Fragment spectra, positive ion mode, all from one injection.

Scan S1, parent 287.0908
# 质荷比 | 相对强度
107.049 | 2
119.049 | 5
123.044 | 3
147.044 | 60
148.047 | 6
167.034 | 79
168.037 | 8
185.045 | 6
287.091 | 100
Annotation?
Putatively Sakuranetin (C16H14O5, [M+H]+): c12cc(OC)cc(O)c1C(=O)CC(c1ccc(O)cc1)O2. Retention 4.5 min.
Peaks:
- 107.049 = C7H7O+
- 119.049 = C8H7O+
- 123.044 = C7H7O2+
- 147.044 = C9H7O2+
- 167.034 = C8H7O4+
- 287.091 = C16H15O5+ (precursor)

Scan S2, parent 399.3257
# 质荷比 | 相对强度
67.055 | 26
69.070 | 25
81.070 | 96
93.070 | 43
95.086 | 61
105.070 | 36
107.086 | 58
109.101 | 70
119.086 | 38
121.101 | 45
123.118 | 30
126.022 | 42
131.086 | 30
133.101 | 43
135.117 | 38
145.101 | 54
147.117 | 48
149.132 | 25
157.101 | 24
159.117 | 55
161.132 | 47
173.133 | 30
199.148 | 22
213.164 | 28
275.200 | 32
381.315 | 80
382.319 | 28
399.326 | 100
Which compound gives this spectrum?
Ion formula probably C27H43O2+. (p = 0.80). Retention 4.5 min.
Peaks:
- 67.055 = C5H7+
- 69.070 = C5H9+
- 81.070 = C6H9+
- 93.070 = C7H9+
- 95.086 = C7H11+
- 105.070 = C8H9+
- 107.086 = C8H11+
- 109.101 = C8H13+
- 119.086 = C9H11+
- 121.101 = C9H13+
- 131.086 = C10H11+
- 133.101 = C10H13+
- 135.117 = C10H15+
- 145.101 = C11H13+
- 147.117 = C11H15+
- 149.132 = C11H17+
- 157.101 = C12H13+
- 159.117 = C12H15+
- 161.132 = C12H17+
- 173.133 = C13H17+
- 199.148 = C15H19+
- 213.164 = C16H21+
- 275.200 = C18H27O2+
- 381.315 = C27H41O+ loss of H2O
- 399.326 = C27H43O2+ (precursor)

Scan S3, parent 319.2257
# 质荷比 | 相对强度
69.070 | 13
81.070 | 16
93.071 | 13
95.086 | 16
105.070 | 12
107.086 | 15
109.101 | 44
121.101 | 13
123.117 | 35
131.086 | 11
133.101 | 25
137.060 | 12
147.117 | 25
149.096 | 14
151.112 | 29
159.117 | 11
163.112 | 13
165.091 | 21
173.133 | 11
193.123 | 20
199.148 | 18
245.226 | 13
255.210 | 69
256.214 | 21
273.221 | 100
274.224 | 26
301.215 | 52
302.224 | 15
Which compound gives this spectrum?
Ion formula C20H31O3+; adduct and structure open. (p = 1.00). Retention 4.5 min.
Peaks:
- 69.070 = C5H9+
- 81.070 = C6H9+
- 93.071 = C7H9+
- 95.086 = C7H11+
- 105.070 = C8H9+
- 107.086 = C8H11+
- 109.101 = C8H13+
- 121.101 = C9H13+
- 123.117 = C9H15+
- 131.086 = C10H11+
- 133.101 = C10H13+
- 137.060 = C8H9O2+
- 147.117 = C11H15+
- 149.096 = C10H13O+
- 151.112 = C10H15O+
- 159.117 = C12H15+
- 163.112 = C11H15O+
- 165.091 = C10H13O2+
- 173.133 = C13H17+
- 193.123 = C12H17O2+
- 199.148 = C15H19+
- 245.226 = C18H29+ loss of C2H2O3
- 255.210 = C19H27+ loss of CH2O2 + H2O
- 273.221 = C19H29O+ loss of CH2O2
- 301.215 = C20H29O2+ loss of H2O

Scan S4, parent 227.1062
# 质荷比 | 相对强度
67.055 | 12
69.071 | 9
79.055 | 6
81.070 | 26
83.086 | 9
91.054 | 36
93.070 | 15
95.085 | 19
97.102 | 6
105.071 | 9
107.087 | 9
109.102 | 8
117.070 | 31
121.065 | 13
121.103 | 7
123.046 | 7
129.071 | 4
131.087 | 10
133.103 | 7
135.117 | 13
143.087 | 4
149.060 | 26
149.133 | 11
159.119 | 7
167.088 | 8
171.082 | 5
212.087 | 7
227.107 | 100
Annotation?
Ion formula C15H15O2+; adduct and structure open. (p = 1.00). Retention 4.5 min.
Possible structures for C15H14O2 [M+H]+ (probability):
- Pinosylvin methyl ether, COc1cc(O)cc(C=Cc2ccccc2)c1 (0.31)
- 3-methoxy-4-(2-phenylethenyl)phenol, COc1cc(O)ccc1C=Cc1ccccc1 (0.03)
- 3-methoxy-2-[(E)-2-phenylethenyl]phenol, COc1cccc(O)c1C=Cc1ccccc1 (0.03)
- other (0.63)
Peaks:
- 67.055 = C5H7+
- 69.071 = C5H9+
- 79.055 = C6H7+
- 81.070 = C6H9+
- 91.054 = C7H7+
- 93.070 = C7H9+
- 95.085 = C7H11+
- 105.071 = C8H9+
- 107.087 = C8H11+
- 117.070 = C9H9+
- 121.065 = C8H9O+
- 129.071 = C10H9+ loss of C5H6O2
- 143.087 = C11H11+ loss of C4H4O2
- 149.060 = C9H9O2+ loss of C6H6
- 171.082 = C12H11O+ loss of C3H4O
- 227.107 = C15H15O2+ (precursor)

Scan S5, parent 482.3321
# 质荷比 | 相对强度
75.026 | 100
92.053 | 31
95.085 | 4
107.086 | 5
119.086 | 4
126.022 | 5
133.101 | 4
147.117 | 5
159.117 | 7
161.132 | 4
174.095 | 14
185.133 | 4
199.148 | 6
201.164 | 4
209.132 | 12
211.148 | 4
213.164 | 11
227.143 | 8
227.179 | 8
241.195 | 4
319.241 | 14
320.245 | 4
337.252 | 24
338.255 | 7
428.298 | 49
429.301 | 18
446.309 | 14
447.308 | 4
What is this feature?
Ion formula C27H48NO4S+; adduct and structure open. Class: Steroids and steroid derivatives. (p = 1.00). Retention 4.5 min.
Peaks:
- 75.026 = C3H7S+
- 92.053 = C3H10NS+
- 95.085 = C7H11+
- 107.086 = C8H11+
- 126.022 = C2H8NO3S+
- 133.101 = C10H13+
- 147.117 = C11H15+
- 159.117 = C12H15+
- 161.132 = C12H17+
- 174.095 = C8H16NOS+
- 199.148 = C15H19+
- 209.132 = C16H17+
- 213.164 = C16H21+
- 227.143 = C16H19O+
- 227.179 = C17H23+
- 319.241 = C24H31+
- 337.252 = C24H33O+
- 428.298 = C27H42NOS+ loss of 3 H2O
- 446.309 = C27H44NO2S+ loss of 2 H2O

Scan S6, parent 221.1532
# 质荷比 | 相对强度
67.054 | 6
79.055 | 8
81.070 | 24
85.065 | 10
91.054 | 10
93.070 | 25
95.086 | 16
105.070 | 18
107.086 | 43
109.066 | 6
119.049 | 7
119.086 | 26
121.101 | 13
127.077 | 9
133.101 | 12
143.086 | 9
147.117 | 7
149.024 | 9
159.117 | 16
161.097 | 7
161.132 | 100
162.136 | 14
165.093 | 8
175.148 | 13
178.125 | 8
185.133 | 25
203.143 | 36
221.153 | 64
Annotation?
Ion formula C14H21O2+; adduct and structure open. (p = 1.00). Retention 4.5 min.
Peaks:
- 67.054 = C5H7+
- 79.055 = C6H7+
- 81.070 = C6H9+
- 85.065 = C5H9O+
- 91.054 = C7H7+
- 93.070 = C7H9+
- 95.086 = C7H11+
- 105.070 = C8H9+
- 107.086 = C8H11+
- 109.066 = C7H9O+
- 119.049 = C8H7O+
- 119.086 = C9H11+
- 121.101 = C9H13+
- 133.101 = C10H13+ loss of C4H8O2
- 143.086 = C11H11+ loss of C3H10O2
- 147.117 = C11H15+ loss of C3H6O2
- 159.117 = C12H15+ loss of C2H6O2
- 161.097 = C11H13O+ loss of C3H8O
- 161.132 = C12H17+ loss of C2H4O2
- 175.148 = C13H19+ loss of CH2O2
- 185.133 = C14H17+ loss of 2 H2O
- 203.143 = C14H19O+ loss of H2O
- 221.153 = C14H21O2+ (precursor)

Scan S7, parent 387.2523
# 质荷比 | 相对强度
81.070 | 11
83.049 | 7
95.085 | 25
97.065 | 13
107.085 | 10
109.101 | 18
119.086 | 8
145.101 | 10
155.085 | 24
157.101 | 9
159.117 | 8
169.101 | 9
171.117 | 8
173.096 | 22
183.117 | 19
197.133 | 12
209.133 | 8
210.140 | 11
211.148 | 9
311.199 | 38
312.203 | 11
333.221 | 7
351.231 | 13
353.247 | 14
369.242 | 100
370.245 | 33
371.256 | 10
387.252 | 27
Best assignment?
Ion formula C24H35O4+; adduct and structure open. Class: Steroids and steroid derivatives. (p = 1.00). Retention 4.5 min.
Possible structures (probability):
- 12alpha-hydroxy-3-oxochola-4,6-dien-24-oate, CC(CCC(=O)O)C1CCC2C3C=CC4=CC(=O)CCC4(C)C3CC(O)C12C as [M+H]+ (0.30)
- 7alpha,12alpha-dihydroxy-3-oxochol-4-en-24-oate, CC(CCC(=O)O)C1CCC2C3C(O)CC4=CC(=O)CCC4(C)C3CC(O)C12C as [M+H-H2O]+ (0.05)
- other (0.65)
Peaks:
- 81.070 = C6H9+
- 83.049 = C5H7O+
- 95.085 = C7H11+
- 97.065 = C6H9O+
- 107.085 = C8H11+
- 109.101 = C8H13+
- 119.086 = C9H11+
- 145.101 = C11H13+
- 155.085 = C12H11+
- 157.101 = C12H13+
- 159.117 = C12H15+
- 169.101 = C13H13+
- 171.117 = C13H15+
- 173.096 = C12H13O+
- 183.117 = C14H15+
- 197.133 = C15H17+
- 209.133 = C16H17+
- 211.148 = C16H19+
- 311.199 = C21H27O2+ loss of C3H8O2
- 333.221 = C24H29O+ loss of 3 H2O
- 351.231 = C24H31O2+ loss of 2 H2O
- 369.242 = C24H33O3+ loss of H2O
- 387.252 = C24H35O4+ (precursor)

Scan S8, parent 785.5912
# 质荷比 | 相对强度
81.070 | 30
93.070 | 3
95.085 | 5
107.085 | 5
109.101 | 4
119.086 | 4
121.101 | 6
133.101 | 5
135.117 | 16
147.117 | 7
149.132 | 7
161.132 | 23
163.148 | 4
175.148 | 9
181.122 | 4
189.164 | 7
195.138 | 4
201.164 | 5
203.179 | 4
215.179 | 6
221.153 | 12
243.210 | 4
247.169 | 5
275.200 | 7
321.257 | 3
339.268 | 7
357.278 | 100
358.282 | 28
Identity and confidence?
Ion formula C48H81O8+; adduct and structure open. (p = 1.00). Retention 4.5 min.
Possible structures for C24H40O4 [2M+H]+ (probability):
- Hyodeoxycholic acid, CC(CCC(=O)O)C1CCC2C3CC(O)C4CC(O)CCC4(C)C3CCC12C (0.30)
- ChenoDeoxyCholic acid, CC(CCC(=O)O)C1CCC2C3C(O)CC4CC(O)CCC4(C)C3CCC12C (0.12)
- CC(CCC(=O)O)C1CCC2C3CCC4CC(O)CCC4(C)C3C(O)CC12C (0.04)
- other (0.54)
Peaks:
- 81.070 = C6H9+
- 95.085 = C7H11+
- 107.085 = C8H11+
- 109.101 = C8H13+
- 121.101 = C9H13+
- 133.101 = C10H13+
- 135.117 = C10H15+
- 147.117 = C11H15+
- 149.132 = C11H17+
- 161.132 = C12H17+
- 175.148 = C13H19+
- 181.122 = C11H17O2+
- 189.164 = C14H21+
- 195.138 = C12H19O2+
- 201.164 = C15H21+
- 203.179 = C15H23+
- 215.179 = C16H23+
- 221.153 = C14H21O2+
- 247.169 = C16H23O2+
- 275.200 = C18H27O2+
- 339.268 = C24H35O+
- 357.278 = C24H37O2+

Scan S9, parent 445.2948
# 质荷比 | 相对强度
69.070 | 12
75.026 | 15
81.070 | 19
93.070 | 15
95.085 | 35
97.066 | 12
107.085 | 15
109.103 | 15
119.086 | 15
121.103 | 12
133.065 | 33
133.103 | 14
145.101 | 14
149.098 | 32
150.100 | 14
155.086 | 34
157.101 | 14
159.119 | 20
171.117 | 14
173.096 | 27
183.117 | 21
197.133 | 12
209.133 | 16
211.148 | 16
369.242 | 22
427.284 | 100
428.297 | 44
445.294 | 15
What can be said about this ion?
Ion formula C27H41O5+; adduct and structure open. (p = 1.00). Retention 4.6 min.
Peaks:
- 69.070 = C5H9+
- 81.070 = C6H9+
- 93.070 = C7H9+
- 95.085 = C7H11+
- 97.066 = C6H9O+
- 107.085 = C8H11+
- 109.103 = C8H13+
- 119.086 = C9H11+
- 133.065 = C9H9O+
- 145.101 = C11H13+
- 155.086 = C12H11+
- 157.101 = C12H13+
- 171.117 = C13H15+
- 173.096 = C12H13O+
- 183.117 = C14H15+
- 197.133 = C15H17+
- 209.133 = C16H17+
- 211.148 = C16H19+
- 369.242 = C24H33O3+ loss of C3H8O2
- 427.284 = C27H39O4+ loss of H2O
- 445.294 = C27H41O5+ (precursor)

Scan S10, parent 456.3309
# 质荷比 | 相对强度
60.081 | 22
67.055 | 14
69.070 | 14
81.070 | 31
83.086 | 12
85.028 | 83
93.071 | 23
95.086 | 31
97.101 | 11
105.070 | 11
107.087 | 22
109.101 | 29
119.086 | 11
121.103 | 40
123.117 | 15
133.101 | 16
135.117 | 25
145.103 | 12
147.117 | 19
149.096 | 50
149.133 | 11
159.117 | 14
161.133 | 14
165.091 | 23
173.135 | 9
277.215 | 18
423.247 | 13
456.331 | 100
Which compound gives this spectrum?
Level 3: CAR 18:2;O2 | C25H45NO6 | [M+H]+. Retention 4.6 min.
Peaks:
- 60.081 = C3H10N+
- 67.055 = C5H7+
- 69.070 = C5H9+
- 81.070 = C6H9+
- 83.086 = C6H11+
- 85.028 = C4H5O2+
- 93.071 = C7H9+
- 95.086 = C7H11+
- 97.101 = C7H13+
- 105.070 = C8H9+
- 107.087 = C8H11+
- 109.101 = C8H13+
- 119.086 = C9H11+
- 123.117 = C9H15+
- 133.101 = C10H13+
- 135.117 = C10H15+
- 147.117 = C11H15+
- 149.096 = C10H13O+
- 149.133 = C11H17+
- 159.117 = C12H15+
- 161.133 = C12H17+
- 165.091 = C10H13O2+
- 277.215 = C18H29O2+
- 456.331 = C25H46NO6+ (precursor)

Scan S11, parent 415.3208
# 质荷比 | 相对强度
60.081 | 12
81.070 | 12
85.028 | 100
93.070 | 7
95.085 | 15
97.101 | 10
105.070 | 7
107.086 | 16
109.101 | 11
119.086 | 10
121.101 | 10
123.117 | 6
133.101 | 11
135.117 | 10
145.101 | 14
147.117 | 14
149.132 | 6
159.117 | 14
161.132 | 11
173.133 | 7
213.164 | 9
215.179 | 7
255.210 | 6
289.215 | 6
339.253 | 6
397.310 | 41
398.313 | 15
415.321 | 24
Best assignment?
Ion formula C27H43O3+; adduct and structure open. (p = 1.00). Retention 4.6 min.
Peaks:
- 81.070 = C6H9+
- 85.028 = C4H5O2+
- 93.070 = C7H9+
- 95.085 = C7H11+
- 97.101 = C7H13+
- 105.070 = C8H9+
- 107.086 = C8H11+
- 109.101 = C8H13+
- 119.086 = C9H11+
- 121.101 = C9H13+
- 123.117 = C9H15+
- 133.101 = C10H13+
- 135.117 = C10H15+
- 145.101 = C11H13+
- 147.117 = C11H15+
- 149.132 = C11H17+
- 159.117 = C12H15+
- 161.132 = C12H17+
- 173.133 = C13H17+
- 213.164 = C16H21+
- 215.179 = C16H23+
- 255.210 = C19H27+
- 289.215 = C19H29O2+
- 397.310 = C27H41O2+ loss of H2O
- 415.321 = C27H43O3+ (precursor)

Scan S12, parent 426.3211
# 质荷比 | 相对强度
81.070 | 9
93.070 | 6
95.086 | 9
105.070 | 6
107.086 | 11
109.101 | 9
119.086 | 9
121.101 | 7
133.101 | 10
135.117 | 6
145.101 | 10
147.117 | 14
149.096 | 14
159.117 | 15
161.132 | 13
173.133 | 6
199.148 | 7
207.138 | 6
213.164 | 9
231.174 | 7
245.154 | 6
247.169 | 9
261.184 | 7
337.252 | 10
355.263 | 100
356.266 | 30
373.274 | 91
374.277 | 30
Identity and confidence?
cholic acid, CC(CCC(=O)O)C1CCC2C3C(O)CC4CC(O)CCC4(C)C3CC(O)C12C or a close isomer (C24H40O5, [M+NH4]+). (p = 0.98). Retention 4.6 min.
Possible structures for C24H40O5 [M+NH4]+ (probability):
- cholic acid, CC(CCC(=O)O)C1CCC2C3C(O)CC4CC(O)CCC4(C)C3CC(O)C12C (0.45)
- Muricholic acid, CC(CCC(=O)O)C1CCC2C3C(O)C(O)C4CC(O)CCC4(C)C3CCC12C (0.10)
- CC(CCC(=O)O)C1C(O)CC2C3C(O)CC4CCCCC4(C)C3CC(O)C21C (0.07)
- CC(CCC(=O)O)C1CC(O)C2C3CCC4CC(O)CCC4(C)C3C(O)CC12C (0.05)
- 1,3,12-Trihydroxycholan-24-oic acid, CC(CCC(=O)O)C1CCC2C3CCC4CC(O)CC(O)C4(C)C3CC(O)C12C (0.04)
- other (0.29)
Peaks:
- 81.070 = C6H9+
- 93.070 = C7H9+
- 95.086 = C7H11+
- 105.070 = C8H9+
- 107.086 = C8H11+
- 109.101 = C8H13+
- 119.086 = C9H11+
- 121.101 = C9H13+
- 133.101 = C10H13+
- 135.117 = C10H15+
- 145.101 = C11H13+
- 147.117 = C11H15+
- 149.096 = C10H13O+
- 159.117 = C12H15+
- 161.132 = C12H17+
- 173.133 = C13H17+
- 199.148 = C15H19+
- 207.138 = C13H19O2+
- 213.164 = C16H21+
- 231.174 = C16H23O+
- 337.252 = C24H33O+ loss of H11NO4
- 355.263 = C24H35O2+ loss of H9NO3
- 373.274 = C24H37O3+ loss of 2 H2O + NH3

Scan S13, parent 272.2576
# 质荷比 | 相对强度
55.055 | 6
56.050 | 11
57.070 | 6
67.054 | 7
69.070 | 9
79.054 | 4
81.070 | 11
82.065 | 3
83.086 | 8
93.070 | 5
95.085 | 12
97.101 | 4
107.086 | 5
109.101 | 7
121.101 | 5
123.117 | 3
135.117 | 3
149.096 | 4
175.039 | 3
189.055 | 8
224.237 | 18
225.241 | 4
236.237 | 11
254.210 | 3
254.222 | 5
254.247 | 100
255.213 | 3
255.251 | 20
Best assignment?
Level 3: related to SPB 17:1;O2, with -CH2 (-14.0157 Da). So [M+H]+ of C16H33NO2. Reads as one CH2 fewer (demethylated form or lower homolog). The formula is firmer than the structure. Retention 4.6 min.
Peaks:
- 55.055 = C4H7+
- 56.050 = C3H6N+
- 57.070 = C4H9+
- 67.054 = C5H7+
- 69.070 = C5H9+
- 79.054 = C6H7+
- 81.070 = C6H9+
- 82.065 = C5H8N+
- 83.086 = C6H11+
- 93.070 = C7H9+
- 95.085 = C7H11+
- 97.101 = C7H13+
- 107.086 = C8H11+
- 109.101 = C8H13+
- 121.101 = C9H13+
- 123.117 = C9H15+
- 135.117 = C10H15+
- 224.237 = C15H30N+ loss of CH4O2
- 236.237 = C16H30N+ loss of 2 H2O
- 254.247 = C16H32NO+ loss of H2O

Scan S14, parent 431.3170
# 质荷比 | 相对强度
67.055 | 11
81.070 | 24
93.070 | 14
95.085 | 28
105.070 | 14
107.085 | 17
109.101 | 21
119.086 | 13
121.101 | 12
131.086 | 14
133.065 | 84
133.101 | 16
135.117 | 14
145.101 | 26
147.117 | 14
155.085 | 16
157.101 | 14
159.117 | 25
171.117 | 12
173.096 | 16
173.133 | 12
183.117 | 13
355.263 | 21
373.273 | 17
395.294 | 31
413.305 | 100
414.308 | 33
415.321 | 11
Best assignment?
Ion formula C27H43O4+; adduct and structure open. (p = 0.99). Retention 4.6 min.
Peaks:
- 67.055 = C5H7+
- 81.070 = C6H9+
- 93.070 = C7H9+
- 95.085 = C7H11+
- 105.070 = C8H9+
- 107.085 = C8H11+
- 109.101 = C8H13+
- 119.086 = C9H11+
- 121.101 = C9H13+
- 131.086 = C10H11+
- 133.065 = C9H9O+
- 133.101 = C10H13+
- 135.117 = C10H15+
- 145.101 = C11H13+
- 147.117 = C11H15+
- 155.085 = C12H11+
- 157.101 = C12H13+
- 159.117 = C12H15+
- 171.117 = C13H15+
- 173.096 = C12H13O+
- 173.133 = C13H17+
- 183.117 = C14H15+
- 355.263 = C24H35O2+ loss of C3H8O2
- 373.273 = C24H37O3+ loss of C3H6O
- 395.294 = C27H39O2+ loss of 2 H2O
- 413.305 = C27H41O3+ loss of H2O

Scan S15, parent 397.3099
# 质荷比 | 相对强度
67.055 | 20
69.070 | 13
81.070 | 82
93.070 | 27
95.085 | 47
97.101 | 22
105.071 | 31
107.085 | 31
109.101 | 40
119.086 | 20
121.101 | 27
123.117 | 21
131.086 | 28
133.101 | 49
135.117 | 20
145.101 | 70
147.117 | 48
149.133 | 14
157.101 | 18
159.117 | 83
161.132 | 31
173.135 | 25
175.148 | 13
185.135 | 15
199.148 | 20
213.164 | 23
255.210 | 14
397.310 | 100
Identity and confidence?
Ion formula C27H41O2+; adduct and structure open. (p = 1.00). Retention 4.7 min.
Peaks:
- 67.055 = C5H7+
- 69.070 = C5H9+
- 81.070 = C6H9+
- 93.070 = C7H9+
- 95.085 = C7H11+
- 97.101 = C7H13+
- 105.071 = C8H9+
- 107.085 = C8H11+
- 109.101 = C8H13+
- 119.086 = C9H11+
- 121.101 = C9H13+
- 123.117 = C9H15+
- 131.086 = C10H11+
- 133.101 = C10H13+
- 135.117 = C10H15+
- 145.101 = C11H13+
- 147.117 = C11H15+
- 149.133 = C11H17+
- 157.101 = C12H13+
- 159.117 = C12H15+
- 161.132 = C12H17+
- 175.148 = C13H19+
- 199.148 = C15H19+
- 213.164 = C16H21+
- 255.210 = C19H27+
- 397.310 = C27H41O2+ (precursor)

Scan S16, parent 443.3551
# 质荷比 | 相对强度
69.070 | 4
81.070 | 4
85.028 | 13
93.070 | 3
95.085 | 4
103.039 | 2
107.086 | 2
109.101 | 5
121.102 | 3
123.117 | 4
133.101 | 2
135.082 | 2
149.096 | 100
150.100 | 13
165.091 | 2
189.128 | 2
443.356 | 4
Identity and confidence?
Ion formula C29H47O3+; adduct and structure open. (p = 0.99). Retention 4.7 min.
Peaks:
- 81.070 = C6H9+
- 85.028 = C4H5O2+
- 95.085 = C7H11+
- 109.101 = C8H13+
- 149.096 = C10H13O+
- 443.356 = C29H47O3+ (precursor)

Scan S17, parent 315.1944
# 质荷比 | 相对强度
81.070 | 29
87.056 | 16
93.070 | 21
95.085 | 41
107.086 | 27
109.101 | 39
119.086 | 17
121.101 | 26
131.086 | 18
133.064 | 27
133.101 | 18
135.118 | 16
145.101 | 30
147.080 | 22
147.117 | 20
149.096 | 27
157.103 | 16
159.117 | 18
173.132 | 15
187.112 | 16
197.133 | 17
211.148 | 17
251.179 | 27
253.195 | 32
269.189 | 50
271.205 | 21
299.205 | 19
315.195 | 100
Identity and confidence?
Ion formula C20H27O3+; adduct and structure open. (p = 1.00). Retention 4.7 min.
Peaks:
- 81.070 = C6H9+
- 93.070 = C7H9+
- 95.085 = C7H11+
- 107.086 = C8H11+
- 109.101 = C8H13+
- 119.086 = C9H11+
- 121.101 = C9H13+
- 131.086 = C10H11+
- 133.064 = C9H9O+
- 133.101 = C10H13+
- 145.101 = C11H13+
- 147.080 = C10H11O+
- 147.117 = C11H15+
- 149.096 = C10H13O+
- 159.117 = C12H15+
- 173.132 = C13H17+
- 187.112 = C13H15O+
- 197.133 = C15H17+
- 211.148 = C16H19+
- 251.179 = C19H23+ loss of CH2O2 + H2O
- 253.195 = C19H25+ loss of CH2O3
- 269.189 = C19H25O+ loss of CH2O2
- 271.205 = C19H27O+ loss of CO2
- 315.195 = C20H27O3+ (precursor)

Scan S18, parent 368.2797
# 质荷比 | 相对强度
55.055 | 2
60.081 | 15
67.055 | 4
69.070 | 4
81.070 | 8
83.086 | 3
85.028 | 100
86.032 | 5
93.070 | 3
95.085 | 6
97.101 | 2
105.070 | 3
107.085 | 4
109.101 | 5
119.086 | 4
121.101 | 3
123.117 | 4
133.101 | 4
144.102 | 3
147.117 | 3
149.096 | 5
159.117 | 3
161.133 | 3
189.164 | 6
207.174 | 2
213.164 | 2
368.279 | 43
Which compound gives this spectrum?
Ion formula C21H38NO4+; adduct and structure open. (p = 1.00). Retention 4.7 min.
Peaks:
- 60.081 = C3H10N+
- 69.070 = C5H9+
- 81.070 = C6H9+
- 85.028 = C4H5O2+
- 95.085 = C7H11+
- 109.101 = C8H13+
- 123.117 = C9H15+
- 133.101 = C10H13+
- 149.096 = C10H13O+
- 189.164 = C14H21+
- 368.279 = C21H38NO4+ (precursor)

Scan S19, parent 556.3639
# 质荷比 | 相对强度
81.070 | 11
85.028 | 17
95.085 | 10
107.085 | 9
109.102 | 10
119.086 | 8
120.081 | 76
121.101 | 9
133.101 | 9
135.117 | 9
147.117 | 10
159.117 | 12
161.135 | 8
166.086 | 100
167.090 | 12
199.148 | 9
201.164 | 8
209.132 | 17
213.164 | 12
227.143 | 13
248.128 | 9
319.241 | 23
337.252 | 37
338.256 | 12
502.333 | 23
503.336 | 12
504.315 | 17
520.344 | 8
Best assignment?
Phe-CA, CC(CCC(=O)NC(Cc1ccccc1)C(=O)O)C1CCC2C3C(O)CC4CC(O)CCC4(C)C3CC(O)C12C or a close isomer (C33H49NO6, [M+H]+). (p = 0.92). Retention 4.7 min.
Peaks:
- 81.070 = C6H9+
- 85.028 = C4H5O2+
- 95.085 = C7H11+
- 107.085 = C8H11+
- 109.102 = C8H13+
- 119.086 = C9H11+
- 120.081 = C8H10N+
- 121.101 = C9H13+
- 133.101 = C10H13+
- 135.117 = C10H15+
- 147.117 = C11H15+
- 159.117 = C12H15+
- 166.086 = C9H12NO2+
- 199.148 = C15H19+
- 201.164 = C15H21+
- 209.132 = C16H17+
- 213.164 = C16H21+
- 227.143 = C16H19O+
- 248.128 = C14H18NO3+
- 319.241 = C24H31+
- 337.252 = C24H33O+
- 502.333 = C33H44NO3+ loss of 3 H2O
- 503.336 = C30H47O6+ loss of C3H3N
- 504.315 = C32H42NO4+ loss of CH8O2
- 520.344 = C33H46NO4+ loss of 2 H2O

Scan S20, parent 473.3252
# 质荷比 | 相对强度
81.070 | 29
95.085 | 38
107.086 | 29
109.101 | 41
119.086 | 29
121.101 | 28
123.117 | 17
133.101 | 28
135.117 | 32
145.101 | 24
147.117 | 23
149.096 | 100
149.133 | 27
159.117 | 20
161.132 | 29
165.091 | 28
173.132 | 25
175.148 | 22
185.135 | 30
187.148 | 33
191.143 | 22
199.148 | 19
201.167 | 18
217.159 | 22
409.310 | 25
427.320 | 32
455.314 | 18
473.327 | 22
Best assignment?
Level 3: related to the [M+H-H2O]+ ion of Asiatic Acid, CC1CCC2(C(=O)O)CCC3(C)C(=CCC4C5(C)CC(O)C(O)C(C)(CO)C5CCC43C)C2C1C, with +O -CH2 (+1.9793 Da). That gives C29H45O5+. The formula is firmer than the structure. Retention 4.7 min.
Peaks:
- 81.070 = C6H9+
- 95.085 = C7H11+
- 107.086 = C8H11+
- 109.101 = C8H13+
- 119.086 = C9H11+
- 121.101 = C9H13+
- 133.101 = C10H13+
- 135.117 = C10H15+
- 145.101 = C11H13+
- 147.117 = C11H15+
- 149.096 = C10H13O+
- 149.133 = C11H17+
- 159.117 = C12H15+
- 161.132 = C12H17+
- 173.132 = C13H17+
- 175.148 = C13H19+
- 187.148 = C14H19+
- 191.143 = C13H19O+
- 199.148 = C15H19+
- 217.159 = C15H21O+
- 409.310 = C28H41O2+ loss of CH2O2 + H2O
- 427.320 = C28H43O3+ loss of CH2O2
- 455.314 = C29H43O4+ loss of H2O
- 473.327 = C29H45O5+ (precursor)

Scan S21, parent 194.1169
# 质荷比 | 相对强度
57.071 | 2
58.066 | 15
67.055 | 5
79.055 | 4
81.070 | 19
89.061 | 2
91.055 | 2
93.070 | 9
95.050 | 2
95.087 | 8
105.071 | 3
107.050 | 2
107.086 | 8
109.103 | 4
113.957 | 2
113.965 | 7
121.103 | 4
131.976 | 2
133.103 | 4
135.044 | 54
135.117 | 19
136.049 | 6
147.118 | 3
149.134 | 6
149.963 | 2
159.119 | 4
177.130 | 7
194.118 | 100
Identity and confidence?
Ion formula C11H16NO2+; adduct and structure open. (p = 1.00). Retention 4.7 min.
Possible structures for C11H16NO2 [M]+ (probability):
- (4-carboxyphenyl)methyl-trimethylazanium, C[N+](C)(C)Cc1ccc(C(=O)O)cc1 (0.30)
- other (0.70)
Peaks:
- 58.066 = C3H8N+
- 67.055 = C5H7+
- 79.055 = C6H7+
- 81.070 = C6H9+
- 93.070 = C7H9+
- 95.087 = C7H11+ loss of C4H5NO2
- 105.071 = C8H9+ loss of C3H7NO2
- 107.086 = C8H11+ loss of C3H5NO2
- 109.103 = C8H13+ loss of C3H3NO2
- 135.044 = C8H7O2+ loss of C3H9N
- 135.117 = C10H15+ loss of CHNO2
- 194.118 = C11H16NO2+ (precursor)

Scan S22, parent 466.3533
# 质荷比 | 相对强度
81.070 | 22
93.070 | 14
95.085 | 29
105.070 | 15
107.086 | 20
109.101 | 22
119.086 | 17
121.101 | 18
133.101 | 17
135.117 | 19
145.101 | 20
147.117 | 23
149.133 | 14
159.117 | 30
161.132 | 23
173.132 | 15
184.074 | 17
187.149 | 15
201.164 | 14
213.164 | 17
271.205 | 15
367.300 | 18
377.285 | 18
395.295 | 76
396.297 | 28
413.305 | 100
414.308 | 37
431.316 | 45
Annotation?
Ion formula C27H48NO5+; adduct and structure open. (p = 1.00). Retention 4.7 min.
Peaks:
- 81.070 = C6H9+
- 93.070 = C7H9+
- 95.085 = C7H11+
- 105.070 = C8H9+
- 107.086 = C8H11+
- 109.101 = C8H13+
- 119.086 = C9H11+
- 121.101 = C9H13+
- 133.101 = C10H13+
- 135.117 = C10H15+
- 145.101 = C11H13+
- 147.117 = C11H15+
- 149.133 = C11H17+
- 159.117 = C12H15+
- 161.132 = C12H17+
- 173.132 = C13H17+
- 187.149 = C14H19+
- 201.164 = C15H21+
- 213.164 = C16H21+
- 367.300 = C26H39O+ loss of CH9NO4
- 377.285 = C27H37O+ loss of H11NO4
- 395.295 = C27H39O2+ loss of H9NO3
- 413.305 = C27H41O3+ loss of 2 H2O + NH3
- 431.316 = C27H43O4+ loss of H2O + NH3

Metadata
Sample origin: Mus musculus
MS platform: Q-Exactive
Preparation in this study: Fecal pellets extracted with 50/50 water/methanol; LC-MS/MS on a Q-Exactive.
Run details: setting: On counter; material: feces; time: collection 4; latitude and longitude as deposited: 32.84 N, 117.26 W; cage: 12; extract: 50/50 water/methanol; treatment: room air control; medium: high-fat diet; genotype: LDLR knockout; dose: 4 weeks
Dataset: Mouse Fecal Metabolites
